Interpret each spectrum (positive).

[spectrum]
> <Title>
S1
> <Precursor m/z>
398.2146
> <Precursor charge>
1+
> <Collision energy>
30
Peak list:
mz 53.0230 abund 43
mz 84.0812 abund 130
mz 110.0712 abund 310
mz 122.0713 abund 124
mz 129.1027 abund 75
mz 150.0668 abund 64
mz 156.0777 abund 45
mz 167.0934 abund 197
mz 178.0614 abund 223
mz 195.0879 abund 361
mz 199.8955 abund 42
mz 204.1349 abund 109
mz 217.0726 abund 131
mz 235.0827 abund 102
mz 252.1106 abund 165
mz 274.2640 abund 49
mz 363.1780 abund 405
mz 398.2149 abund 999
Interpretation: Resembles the [M+H]+ spectrum of glycyl-l-histidyl-l-lysine (NCCCCC(NC(=O)C(Cc1c[nH]cn1)NC(=O)CN)C(=O)O, m/z 341.1932); the precursor differs by +C2H3NO. Likely C16H27N7O5, observed as [M+H]+. Treat the relationship as a lead only. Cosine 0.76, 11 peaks. Elutes at 11.4 min.
Assigned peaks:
- 84.0812: C5H10N+
- 110.0712: C5H8N3+
- 122.0713: C6H8N3+
- 129.1027: C6H13N2O+
- 150.0668: C7H8N3O+
- 156.0777: C6H10N3O2+
- 167.0934: C7H11N4O+
- 178.0614: C8H8N3O2+
- 195.0879: C8H11N4O2+
- 204.1349: C8H18N3O3+
- 235.0827: C10H11N4O3+
- 252.1106: C12H16N2O4+•
- 363.1780: C16H23N6O4+ (loss of H2O + NH3)
- 398.2149: C16H28N7O5+ precursor

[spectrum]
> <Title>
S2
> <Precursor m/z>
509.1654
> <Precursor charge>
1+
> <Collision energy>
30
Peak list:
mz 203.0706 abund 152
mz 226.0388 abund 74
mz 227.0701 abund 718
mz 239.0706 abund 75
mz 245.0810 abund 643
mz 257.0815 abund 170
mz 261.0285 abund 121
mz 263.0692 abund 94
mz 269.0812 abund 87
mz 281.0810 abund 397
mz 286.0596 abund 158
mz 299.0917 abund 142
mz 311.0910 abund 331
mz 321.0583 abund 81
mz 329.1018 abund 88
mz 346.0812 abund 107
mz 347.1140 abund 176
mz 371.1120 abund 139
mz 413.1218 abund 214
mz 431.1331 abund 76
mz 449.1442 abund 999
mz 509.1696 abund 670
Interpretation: No annotation. Elutes at 11.4 min.

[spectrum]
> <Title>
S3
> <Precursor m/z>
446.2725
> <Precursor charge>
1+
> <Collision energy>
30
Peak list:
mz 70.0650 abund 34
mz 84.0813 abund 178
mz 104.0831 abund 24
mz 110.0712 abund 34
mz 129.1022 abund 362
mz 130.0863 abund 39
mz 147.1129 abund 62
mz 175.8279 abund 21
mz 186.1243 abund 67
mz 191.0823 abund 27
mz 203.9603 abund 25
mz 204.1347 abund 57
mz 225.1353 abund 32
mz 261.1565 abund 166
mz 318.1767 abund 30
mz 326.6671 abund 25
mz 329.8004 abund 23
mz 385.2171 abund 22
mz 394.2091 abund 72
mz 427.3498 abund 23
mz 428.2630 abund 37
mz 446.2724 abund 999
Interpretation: C18H36N7O6+; most likely C18H35N7O6 as [M+H]+. No structure assigned. Class: Polypeptides. Confidence 0.98. Elutes at 11.4 min.
Assigned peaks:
- 70.0650: C4H8N+
- 84.0813: C5H10N+
- 110.0712: C5H8N3+
- 129.1022: C6H13N2O+
- 130.0863: C6H12NO2+
- 147.1129: C6H15N2O2+
- 186.1243: C8H16N3O2+
- 191.0823: C10H11N2O2+
- 204.1347: C8H18N3O3+
- 225.1353: C10H17N4O2+
- 261.1565: C10H21N4O4+
- 318.1767: C12H24N5O5+
- 428.2630: C18H34N7O5+ (loss of H2O)
- 446.2724: C18H36N7O6+ precursor
Ranked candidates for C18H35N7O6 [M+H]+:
- NCCCCC(N)C(=O)NCC(=O)NCC(=O)NCC(=O)NC(CCCCN)C(=O)O (0.12)
- NCCCCC(N)C(=O)NCC(=O)NC(CC(N)=O)C(=O)NC(CCCCN)C(=O)O (0.06)
- none of these (0.82)

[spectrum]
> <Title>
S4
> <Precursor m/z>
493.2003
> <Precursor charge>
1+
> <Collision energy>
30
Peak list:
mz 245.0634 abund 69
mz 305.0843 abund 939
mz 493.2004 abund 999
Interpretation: C18H34N2NaO12+; most likely C18H34N2O12 as [M+Na]+. No structure assigned. Confidence 0.99. Elutes at 11.4 min.
Assigned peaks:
- 245.0634: C8H14NaO7+
- 305.0843: C10H18NaO9+
- 493.2004: C18H34N2NaO12+ precursor

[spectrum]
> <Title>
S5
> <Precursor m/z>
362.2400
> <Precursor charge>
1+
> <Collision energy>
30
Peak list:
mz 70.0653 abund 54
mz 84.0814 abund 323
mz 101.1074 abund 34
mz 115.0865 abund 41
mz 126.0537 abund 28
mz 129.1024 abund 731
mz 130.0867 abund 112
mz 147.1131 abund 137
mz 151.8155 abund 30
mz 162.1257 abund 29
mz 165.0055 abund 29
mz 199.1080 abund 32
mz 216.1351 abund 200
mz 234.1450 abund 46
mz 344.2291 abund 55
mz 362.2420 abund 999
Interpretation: C15H32N5O5+; most likely C15H31N5O5 as [M+H]+. No structure assigned. Class: Polypeptides. Confidence 0.99. Elutes at 11.5 min.
Assigned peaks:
- 70.0653: C4H8N+
- 84.0814: C5H10N+
- 101.1074: C5H13N2+
- 115.0865: C5H11N2O+
- 129.1024: C6H13N2O+
- 130.0867: C6H12NO2+
- 147.1131: C6H15N2O2+
- 199.1080: C9H15N2O3+
- 216.1351: C9H18N3O3+
- 234.1450: C9H20N3O4+
- 344.2291: C15H30N5O4+ (loss of H2O)
- 362.2420: C15H32N5O5+ precursor
Ranked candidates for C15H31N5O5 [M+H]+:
- seryllysyllysine, NCCCCC(NC(=O)C(CCCCN)NC(=O)C(N)CO)C(=O)O (0.46)
- lysylseryllysine, NCCCCC(N)C(=O)NC(CO)C(=O)NC(CCCCN)C(=O)O (0.06)
- none of these (0.48)

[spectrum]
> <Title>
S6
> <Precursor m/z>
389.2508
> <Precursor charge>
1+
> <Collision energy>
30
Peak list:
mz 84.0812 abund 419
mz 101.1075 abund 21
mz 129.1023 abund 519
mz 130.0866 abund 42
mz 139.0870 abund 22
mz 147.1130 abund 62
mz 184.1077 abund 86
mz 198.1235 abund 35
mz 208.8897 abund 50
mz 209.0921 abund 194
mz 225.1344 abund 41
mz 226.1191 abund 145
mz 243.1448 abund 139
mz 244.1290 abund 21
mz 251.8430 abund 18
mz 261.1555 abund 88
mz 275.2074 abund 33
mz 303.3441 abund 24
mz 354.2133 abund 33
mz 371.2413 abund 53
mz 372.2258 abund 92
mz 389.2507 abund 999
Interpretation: C16H33N6O5+; most likely C16H32N6O5 as [M+H]+. No structure assigned. Class: Polypeptides. Confidence 0.98. Elutes at 11.5 min.
Assigned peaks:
- 84.0812: C5H10N+
- 101.1075: C5H13N2+
- 129.1023: C6H13N2O+
- 130.0866: C6H12NO2+
- 139.0870: C7H11N2O+
- 147.1130: C6H15N2O2+
- 184.1077: C8H14N3O2+
- 198.1235: C9H16N3O2+
- 209.0921: C10H13N2O3+
- 225.1344: C10H17N4O2+
- 226.1191: C10H16N3O3+
- 243.1448: C10H19N4O3+
- 244.1290: C10H18N3O4+
- 261.1555: C10H21N4O4+
- 275.2074: C12H27N4O3+
- 354.2133: C16H28N5O4+ (loss of H2O + NH3)
- 371.2413: C16H31N6O4+ (loss of H2O)
- 389.2507: C16H33N6O5+ precursor
Ranked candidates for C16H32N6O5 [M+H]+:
- Lys-Asn-Lys, NCCCCC(N)C(=O)NC(CC(N)=O)C(=O)NC(CCCCN)C(=O)O (0.08)
- Asn-Lys-Lys, NCCCCC(NC(=O)C(CCCCN)NC(=O)C(N)CC(N)=O)C(=O)O (0.06)
- none of these (0.86)

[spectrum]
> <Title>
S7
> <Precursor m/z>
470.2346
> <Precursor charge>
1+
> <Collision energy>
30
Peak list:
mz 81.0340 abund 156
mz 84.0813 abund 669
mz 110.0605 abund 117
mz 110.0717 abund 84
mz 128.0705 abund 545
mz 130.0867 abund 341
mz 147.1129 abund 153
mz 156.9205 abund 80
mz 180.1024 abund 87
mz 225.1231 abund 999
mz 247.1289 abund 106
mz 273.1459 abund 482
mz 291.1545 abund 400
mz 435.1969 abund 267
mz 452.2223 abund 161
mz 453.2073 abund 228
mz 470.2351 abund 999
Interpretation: Precursor ion composition C18H36N3O11+; no structure assigned. Elutes at 11.5 min.
Assigned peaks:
- 81.0340: C5H5O+
- 84.0813: C5H10N+
- 110.0605: C6H8NO+
- 110.0717: C5H8N3+
- 128.0705: C6H10NO2+
- 130.0867: C6H12NO2+
- 147.1129: C6H15N2O2+
- 180.1024: C10H14NO2+
- 225.1231: C11H17N2O3+
- 247.1289: C10H19N2O5+
- 291.1545: C12H23N2O6+
- 435.1969: C18H31N2O10+ (loss of H2O + NH3)
- 453.2073: C18H33N2O11+ (loss of NH3)
- 470.2351: C18H36N3O11+ precursor

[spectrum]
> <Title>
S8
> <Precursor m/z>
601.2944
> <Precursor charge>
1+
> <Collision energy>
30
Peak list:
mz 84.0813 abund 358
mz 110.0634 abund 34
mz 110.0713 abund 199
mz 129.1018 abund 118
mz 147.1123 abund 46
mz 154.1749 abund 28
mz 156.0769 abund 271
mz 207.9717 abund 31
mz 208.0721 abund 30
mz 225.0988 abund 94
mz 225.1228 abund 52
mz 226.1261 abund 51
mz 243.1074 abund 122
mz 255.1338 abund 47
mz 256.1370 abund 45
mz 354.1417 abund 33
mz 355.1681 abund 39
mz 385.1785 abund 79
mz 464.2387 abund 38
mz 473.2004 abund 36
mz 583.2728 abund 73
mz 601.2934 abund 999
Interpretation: C24H41N8O10+; most likely C24H40N8O10 as [M+H]+. No structure assigned. Class: Polypeptides. Confidence 0.93. Elutes at 11.6 min.
Assigned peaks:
- 84.0813: C5H10N+
- 110.0713: C5H8N3+
- 129.1018: C6H13N2O+
- 147.1123: C6H15N2O2+
- 156.0769: C6H10N3O2+
- 207.9717: C4H2NO9+
- 208.0721: C9H10N3O3+
- 225.0988: C9H13N4O3+
- 225.1228: C11H17N2O3+
- 243.1074: C8H19O8+
- 255.1338: C12H19N2O4+
- 354.1417: C14H20N5O6+
- 355.1681: C9H23N8O7+
- 385.1785: C10H25N8O8+
- 473.2004: C18H29N6O9+
- 601.2934: C24H41N8O10+ precursor
Ranked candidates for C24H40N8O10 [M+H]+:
- CC(O)C(NC(=O)C(N)CCCCN)C(=O)NC(CCC(=O)O)C(=O)NC(CO)C(=O)NC(Cc1cnc[nH]1)C(=O)O (in silico) (0.17)
- none of these (0.83)

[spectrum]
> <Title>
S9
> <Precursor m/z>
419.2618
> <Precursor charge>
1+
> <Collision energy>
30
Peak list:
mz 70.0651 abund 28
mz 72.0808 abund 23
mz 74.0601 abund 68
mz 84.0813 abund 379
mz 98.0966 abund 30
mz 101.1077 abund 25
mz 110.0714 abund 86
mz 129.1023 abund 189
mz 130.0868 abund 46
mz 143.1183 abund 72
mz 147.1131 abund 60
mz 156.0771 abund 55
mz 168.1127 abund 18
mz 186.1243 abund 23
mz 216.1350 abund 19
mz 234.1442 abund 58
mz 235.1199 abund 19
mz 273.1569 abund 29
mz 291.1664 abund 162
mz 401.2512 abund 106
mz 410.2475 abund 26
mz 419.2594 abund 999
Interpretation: C17H35N6O6+; most likely C17H34N6O6 as [M+H]+. No structure assigned. Confidence 0.92. Elutes at 11.6 min.
Assigned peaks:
- 70.0651: C4H8N+
- 72.0808: C4H10N+
- 74.0601: C3H8NO+
- 84.0813: C5H10N+
- 98.0966: C6H12N+
- 101.1077: C5H13N2+
- 110.0714: C5H8N3+
- 129.1023: C6H13N2O+
- 130.0868: C6H12NO2+
- 143.1183: C7H15N2O+
- 147.1131: C6H15N2O2+
- 156.0771: C6H10N3O2+
- 168.1127: C8H14N3O+
- 186.1243: C8H16N3O2+
- 216.1350: C9H18N3O3+
- 234.1442: C9H20N3O4+
- 273.1569: C11H21N4O4+
- 291.1664: C11H23N4O5+
- 401.2512: C17H33N6O5+ (loss of H2O)
- 419.2594: C17H35N6O6+ precursor
Ranked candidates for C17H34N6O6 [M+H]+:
- NCCCCC(N)C(=O)NCC(=O)NC(CO)C(=O)NC(CCCCN)C(=O)O (in silico) (0.17)
- none of these (0.83)

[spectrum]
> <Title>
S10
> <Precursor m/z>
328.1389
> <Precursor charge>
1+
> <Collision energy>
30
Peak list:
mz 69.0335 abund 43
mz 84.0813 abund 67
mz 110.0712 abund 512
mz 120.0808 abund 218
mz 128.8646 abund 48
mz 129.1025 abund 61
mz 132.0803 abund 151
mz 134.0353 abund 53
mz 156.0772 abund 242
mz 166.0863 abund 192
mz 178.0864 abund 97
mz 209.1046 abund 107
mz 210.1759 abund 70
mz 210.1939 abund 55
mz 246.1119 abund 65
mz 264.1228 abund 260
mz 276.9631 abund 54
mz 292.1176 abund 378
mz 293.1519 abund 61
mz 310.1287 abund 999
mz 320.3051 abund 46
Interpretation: Ion formula C15H22NO7+; adduct and structure open. Confidence 0.96. Elutes at 11.7 min.
Assigned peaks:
- 69.0335: C4H5O+
- 84.0813: C5H10N+
- 120.0808: C8H10N+
- 132.0803: C9H10N+
- 166.0863: C9H12NO2+
- 178.0864: C10H12NO2+
- 209.1046: C11H15NO3+•
- 246.1119: C14H16NO3+ (loss of CH6O4)
- 264.1228: C14H18NO4+ (loss of CH2O2 + H2O)
- 292.1176: C15H18NO5+ (loss of 2 H2O)
- 310.1287: C15H20NO6+ (loss of H2O)

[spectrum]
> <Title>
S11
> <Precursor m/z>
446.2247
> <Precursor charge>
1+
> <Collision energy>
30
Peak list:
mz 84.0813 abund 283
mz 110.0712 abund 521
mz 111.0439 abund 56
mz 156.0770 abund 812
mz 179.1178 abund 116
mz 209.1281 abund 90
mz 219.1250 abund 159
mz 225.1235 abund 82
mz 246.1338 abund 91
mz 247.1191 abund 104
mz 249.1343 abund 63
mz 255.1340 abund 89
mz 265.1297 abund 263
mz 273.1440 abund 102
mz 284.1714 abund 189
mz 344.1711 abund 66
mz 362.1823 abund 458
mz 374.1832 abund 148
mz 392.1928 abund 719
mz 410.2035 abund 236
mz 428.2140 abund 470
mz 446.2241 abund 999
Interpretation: C18H32N5O8+; most likely C18H31N5O8 as [M+H]+. No structure assigned. Class: Carboxylic acids and derivatives. Confidence 0.97. Elutes at 11.7 min.
Assigned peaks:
- 84.0813: C5H10N+
- 110.0712: C5H8N3+
- 111.0439: C6H7O2+
- 156.0770: C6H10N3O2+
- 179.1178: C10H15N2O+
- 209.1281: C11H17N2O2+
- 219.1250: C11H15N4O+
- 225.1235: C11H17N2O3+
- 246.1338: C11H20NO5+
- 255.1340: C12H19N2O4+
- 265.1297: C12H17N4O3+
- 273.1440: C12H21N2O5+
- 284.1714: C12H22N5O3+
- 374.1832: C18H24N5O4+ (loss of H8O4)
- 392.1928: C18H26N5O5+ (loss of 3 H2O)
- 410.2035: C18H28N5O6+ (loss of 2 H2O)
- 428.2140: C18H30N5O7+ (loss of H2O)
- 446.2241: C18H32N5O8+ precursor
Ranked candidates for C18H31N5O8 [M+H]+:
- NCCCCC(NCC(=O)C(O)C(O)C(O)CO)C(=O)NC(Cc1cnc[nH]1)C(=O)O (in silico) (0.06)
- NC(CCCCNCC(=O)C(O)C(O)C(O)CO)C(=O)NC(Cc1cnc[nH]1)C(=O)O (in silico) (0.06)
- none of these (0.88)

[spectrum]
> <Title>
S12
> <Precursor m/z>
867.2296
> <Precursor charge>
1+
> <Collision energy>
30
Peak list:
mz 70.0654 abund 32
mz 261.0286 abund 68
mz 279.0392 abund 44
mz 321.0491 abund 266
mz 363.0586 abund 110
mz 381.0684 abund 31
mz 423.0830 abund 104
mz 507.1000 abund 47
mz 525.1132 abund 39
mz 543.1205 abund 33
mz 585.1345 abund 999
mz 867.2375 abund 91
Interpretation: Not annotated. Elutes at 11.7 min.

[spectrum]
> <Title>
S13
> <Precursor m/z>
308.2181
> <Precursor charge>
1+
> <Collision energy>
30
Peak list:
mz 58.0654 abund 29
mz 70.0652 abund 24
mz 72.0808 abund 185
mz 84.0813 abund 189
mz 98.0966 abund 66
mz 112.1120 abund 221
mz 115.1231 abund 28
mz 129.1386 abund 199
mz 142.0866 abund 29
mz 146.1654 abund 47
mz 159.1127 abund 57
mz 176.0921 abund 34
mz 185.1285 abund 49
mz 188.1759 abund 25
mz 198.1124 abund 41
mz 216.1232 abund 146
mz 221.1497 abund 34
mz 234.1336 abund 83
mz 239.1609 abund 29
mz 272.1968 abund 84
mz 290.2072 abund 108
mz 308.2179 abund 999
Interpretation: C13H30N3O5+; most likely C13H29N3O5 as [M+H]+. No structure assigned. Class: Organooxygen compounds. Confidence 0.95. Elutes at 11.7 min.
Assigned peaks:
- 58.0654: C3H8N+
- 70.0652: C4H8N+
- 72.0808: C4H10N+
- 84.0813: C5H10N+
- 98.0966: C6H12N+
- 112.1120: C7H14N+
- 115.1231: C6H15N2+
- 129.1386: C7H17N2+
- 142.0866: C7H12NO2+
- 146.1654: C7H20N3+
- 159.1127: C7H15N2O2+
- 176.0921: C7H14NO4+
- 188.1759: C9H22N3O+
- 198.1124: C10H16NO3+
- 216.1232: C10H18NO4+ (loss of C3H12N2O)
- 221.1497: C9H21N2O4+ (loss of C4H9NO)
- 234.1336: C10H20NO5+ (loss of C3H10N2)
- 239.1609: C9H23N2O5+ (loss of C4H7N)
- 272.1968: C13H26N3O3+ (loss of 2 H2O)
- 290.2072: C13H28N3O4+ (loss of H2O)
- 308.2179: C13H30N3O5+ precursor

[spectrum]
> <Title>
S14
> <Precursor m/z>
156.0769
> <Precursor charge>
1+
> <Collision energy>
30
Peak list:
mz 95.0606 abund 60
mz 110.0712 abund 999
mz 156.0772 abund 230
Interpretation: Ion formula C6H10N3O2+; adduct and structure open. Class: Carboxylic acids and derivatives. Confidence 1.00. Elutes at 11.7 min.
Assigned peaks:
- 95.0606: C5H7N2+ (loss of CH3NO2)
- 110.0712: C5H8N3+ (loss of CH2O2)
- 156.0772: C6H10N3O2+ precursor

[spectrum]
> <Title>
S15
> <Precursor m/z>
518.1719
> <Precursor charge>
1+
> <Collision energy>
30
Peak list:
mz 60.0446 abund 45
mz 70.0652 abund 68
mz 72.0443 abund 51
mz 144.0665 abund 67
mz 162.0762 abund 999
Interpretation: Best ion formula, uncertain: C18H32NO16+. Class: Organooxygen compounds. Confidence 0.85. Elutes at 11.7 min.
Assigned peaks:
- 60.0446: C2H6NO+
- 70.0652: C4H8N+
- 72.0443: C3H6NO+
- 144.0665: C6H10NO3+
- 162.0762: C6H12NO4+

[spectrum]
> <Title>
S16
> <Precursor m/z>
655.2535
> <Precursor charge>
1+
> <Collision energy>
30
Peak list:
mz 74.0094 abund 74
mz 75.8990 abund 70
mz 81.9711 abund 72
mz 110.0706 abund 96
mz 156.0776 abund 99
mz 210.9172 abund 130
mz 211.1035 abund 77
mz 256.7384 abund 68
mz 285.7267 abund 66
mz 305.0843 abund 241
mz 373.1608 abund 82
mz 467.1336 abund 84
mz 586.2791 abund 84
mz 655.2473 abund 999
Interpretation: No confident match or formula. Elutes at 11.9 min.

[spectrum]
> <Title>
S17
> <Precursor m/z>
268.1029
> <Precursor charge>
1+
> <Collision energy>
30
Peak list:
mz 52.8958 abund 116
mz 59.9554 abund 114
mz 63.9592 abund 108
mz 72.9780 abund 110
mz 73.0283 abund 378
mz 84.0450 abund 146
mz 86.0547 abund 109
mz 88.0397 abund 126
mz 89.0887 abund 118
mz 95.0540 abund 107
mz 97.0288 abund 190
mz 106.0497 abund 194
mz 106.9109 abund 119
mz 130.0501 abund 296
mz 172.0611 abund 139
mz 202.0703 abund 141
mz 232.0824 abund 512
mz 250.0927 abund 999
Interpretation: C9H18NO8+; most likely C9H17NO8 as [M+H]+. No structure assigned. Confidence 0.95. Elutes at 11.9 min.
Assigned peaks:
- 73.0283: C3H5O2+
- 84.0450: C4H6NO+
- 88.0397: C3H6NO2+
- 97.0288: C5H5O2+
- 106.0497: C3H8NO3+
- 130.0501: C5H8NO3+
- 172.0611: C7H10NO4+ (loss of C2H8O4)
- 202.0703: C8H12NO5+ (loss of CH6O3)
- 232.0824: C9H14NO6+ (loss of 2 H2O)
- 250.0927: C9H16NO7+ (loss of H2O)

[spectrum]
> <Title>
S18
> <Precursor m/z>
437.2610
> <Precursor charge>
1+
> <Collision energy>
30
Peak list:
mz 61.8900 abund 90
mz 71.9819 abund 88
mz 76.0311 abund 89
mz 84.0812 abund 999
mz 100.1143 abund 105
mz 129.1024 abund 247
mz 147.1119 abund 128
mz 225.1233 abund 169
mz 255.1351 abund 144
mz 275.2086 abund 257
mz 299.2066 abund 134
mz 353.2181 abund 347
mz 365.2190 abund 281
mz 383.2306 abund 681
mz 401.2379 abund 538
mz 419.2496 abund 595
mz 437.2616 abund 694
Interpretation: C18H37N4O8+; most likely C18H36N4O8 as [M+H]+. No structure assigned. Confidence 0.93. Elutes at 11.9 min.
Assigned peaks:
- 84.0812: C5H10N+
- 129.1024: C6H13N2O+
- 225.1233: C11H17N2O3+
- 275.2086: C12H27N4O3+
- 365.2190: C18H29N4O4+ (loss of H8O4)
- 419.2496: C18H35N4O7+ (loss of H2O)
- 437.2616: C18H37N4O8+ precursor
Ranked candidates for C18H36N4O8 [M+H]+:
- NC(CCCCNC(=O)C(N)CCCCNC1C(O)OC(CO)C(O)C1O)C(=O)O (in silico) (0.06)
- NCCCCC(NC(=O)C(N)CCCCNC1C(O)OC(CO)C(O)C1O)C(=O)O (in silico) (0.04)
- NCCCCC(NC(=O)C(CCCCN)NCC(=O)C(O)C(O)C(O)CO)C(=O)O (in silico) (0.03)
- none of these (0.87)

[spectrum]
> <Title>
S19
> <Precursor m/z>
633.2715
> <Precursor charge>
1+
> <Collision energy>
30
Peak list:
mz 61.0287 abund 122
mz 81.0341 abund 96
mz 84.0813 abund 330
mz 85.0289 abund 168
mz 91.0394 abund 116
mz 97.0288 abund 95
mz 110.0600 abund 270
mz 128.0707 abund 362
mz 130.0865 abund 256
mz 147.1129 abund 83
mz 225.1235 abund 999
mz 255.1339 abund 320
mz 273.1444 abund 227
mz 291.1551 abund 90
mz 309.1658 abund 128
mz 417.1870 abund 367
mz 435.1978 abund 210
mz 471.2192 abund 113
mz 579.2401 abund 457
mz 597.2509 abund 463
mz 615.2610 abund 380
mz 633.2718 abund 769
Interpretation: C24H45N2O17+; most likely C24H44N2O17 as [M+H]+. No structure assigned. Confidence 0.94. Elutes at 12.1 min.
Assigned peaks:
- 61.0287: C2H5O2+
- 81.0341: C5H5O+
- 84.0813: C5H10N+
- 85.0289: C4H5O2+
- 91.0394: C3H7O3+
- 97.0288: C5H5O2+
- 110.0600: C6H8NO+
- 128.0707: C6H10NO2+
- 130.0865: C6H12NO2+
- 147.1129: C6H15N2O2+
- 225.1235: C11H17N2O3+
- 255.1339: C12H19N2O4+
- 273.1444: C12H21N2O5+
- 291.1551: C12H23N2O6+
- 309.1658: C12H25N2O7+
- 435.1978: C18H31N2O10+
- 471.2192: C18H35N2O12+
- 579.2401: C24H39N2O14+ (loss of 3 H2O)
- 597.2509: C24H41N2O15+ (loss of 2 H2O)
- 615.2610: C24H43N2O16+ (loss of H2O)
- 633.2718: C24H45N2O17+ precursor

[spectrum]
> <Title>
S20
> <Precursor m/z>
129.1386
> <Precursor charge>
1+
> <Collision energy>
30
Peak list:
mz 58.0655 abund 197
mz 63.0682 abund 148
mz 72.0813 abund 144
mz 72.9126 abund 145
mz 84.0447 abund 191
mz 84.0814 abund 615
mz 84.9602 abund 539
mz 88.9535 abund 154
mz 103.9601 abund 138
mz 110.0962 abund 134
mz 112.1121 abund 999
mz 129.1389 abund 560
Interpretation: Ion formula C7H17N2+; adduct and structure open. Possibly formed in the source. Confidence 1.00. Elutes at 12.2 min.
Assigned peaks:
- 58.0655: C3H8N+ (loss of C4H9N)
- 72.0813: C4H10N+ (loss of C3H7N)
- 84.0814: C5H10N+ (loss of C2H7N)
- 112.1121: C7H14N+ (loss of NH3)
- 129.1389: C7H17N2+ precursor

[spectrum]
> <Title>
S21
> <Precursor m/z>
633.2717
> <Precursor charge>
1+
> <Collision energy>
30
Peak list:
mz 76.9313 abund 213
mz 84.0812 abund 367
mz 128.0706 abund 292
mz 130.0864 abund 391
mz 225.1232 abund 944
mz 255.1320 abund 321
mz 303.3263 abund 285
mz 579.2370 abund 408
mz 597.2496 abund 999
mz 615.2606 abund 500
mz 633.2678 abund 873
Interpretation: Unassigned. Elutes at 12.3 min.

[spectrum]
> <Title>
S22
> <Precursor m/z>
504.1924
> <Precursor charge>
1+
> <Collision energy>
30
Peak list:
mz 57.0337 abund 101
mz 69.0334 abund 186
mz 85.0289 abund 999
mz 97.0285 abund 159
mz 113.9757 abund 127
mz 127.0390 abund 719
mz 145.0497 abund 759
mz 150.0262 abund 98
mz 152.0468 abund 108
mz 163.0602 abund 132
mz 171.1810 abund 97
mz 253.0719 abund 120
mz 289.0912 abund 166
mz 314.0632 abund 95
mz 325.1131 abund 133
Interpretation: C18H34NO15+; most likely C18H30O15 as [M+NH4]+. No structure assigned. Class: Organooxygen compounds. Confidence 0.97. Elutes at 12.6 min.
Assigned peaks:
- 57.0337: C3H5O+
- 69.0334: C4H5O+
- 85.0289: C4H5O2+
- 97.0285: C5H5O2+
- 127.0390: C6H7O3+
- 145.0497: C6H9O4+
- 152.0468: C8H8O3+•
- 163.0602: C6H11O5+
- 253.0719: C12H13O6+
- 325.1131: C12H21O10+

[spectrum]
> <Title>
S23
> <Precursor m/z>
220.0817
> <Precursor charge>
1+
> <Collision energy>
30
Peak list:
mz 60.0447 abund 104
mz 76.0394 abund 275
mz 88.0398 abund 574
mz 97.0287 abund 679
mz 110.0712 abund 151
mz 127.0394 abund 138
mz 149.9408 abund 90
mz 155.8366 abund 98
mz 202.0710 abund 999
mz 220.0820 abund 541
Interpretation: Ion formula C8H14NO6+; adduct and structure open. Confidence 0.99. Elutes at 12.6 min.
Assigned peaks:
- 60.0447: C2H6NO+
- 76.0394: C2H6NO2+
- 88.0398: C3H6NO2+
- 97.0287: C5H5O2+
- 127.0394: C6H7O3+ (loss of C2H7NO3)
- 202.0710: C8H12NO5+ (loss of H2O)
- 220.0820: C8H14NO6+ precursor

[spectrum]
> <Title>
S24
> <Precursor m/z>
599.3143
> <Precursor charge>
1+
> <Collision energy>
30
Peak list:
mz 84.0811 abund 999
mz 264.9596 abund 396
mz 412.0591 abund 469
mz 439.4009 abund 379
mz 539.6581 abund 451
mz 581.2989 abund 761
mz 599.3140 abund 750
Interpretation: No annotation. Elutes at 12.6 min.

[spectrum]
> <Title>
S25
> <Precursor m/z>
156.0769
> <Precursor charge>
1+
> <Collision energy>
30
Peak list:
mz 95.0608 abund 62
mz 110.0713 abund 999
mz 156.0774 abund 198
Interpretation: Ion formula C6H10N3O2+; adduct and structure open. Class: Carboxylic acids and derivatives. Confidence 1.00. Elutes at 12.8 min.
Assigned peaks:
- 95.0608: C5H7N2+ (loss of CH3NO2)
- 110.0713: C5H8N3+ (loss of CH2O2)
- 156.0774: C6H10N3O2+ precursor

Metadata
Acquired on: Thermo Q Exactive HF hybrid Orbitrap
Preparation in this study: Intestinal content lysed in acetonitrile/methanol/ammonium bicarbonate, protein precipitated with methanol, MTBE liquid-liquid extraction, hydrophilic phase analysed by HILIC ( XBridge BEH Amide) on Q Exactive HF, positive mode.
Study design: Mice of the genetically resistant CBA/J strain were switched for two days to a free L-amino acid diet, a casein diet or vivarium chow, without infection. Small intestinal content metabolomics asks how dietary amino acids change the gut metabolome that supports Salmonella Typhimurium colonization.
Run type: pooled QC
This injection: chromatography: HILIC; XBridge BEH Amide (100 x 2.1mm,2.5um); material: Feces
Data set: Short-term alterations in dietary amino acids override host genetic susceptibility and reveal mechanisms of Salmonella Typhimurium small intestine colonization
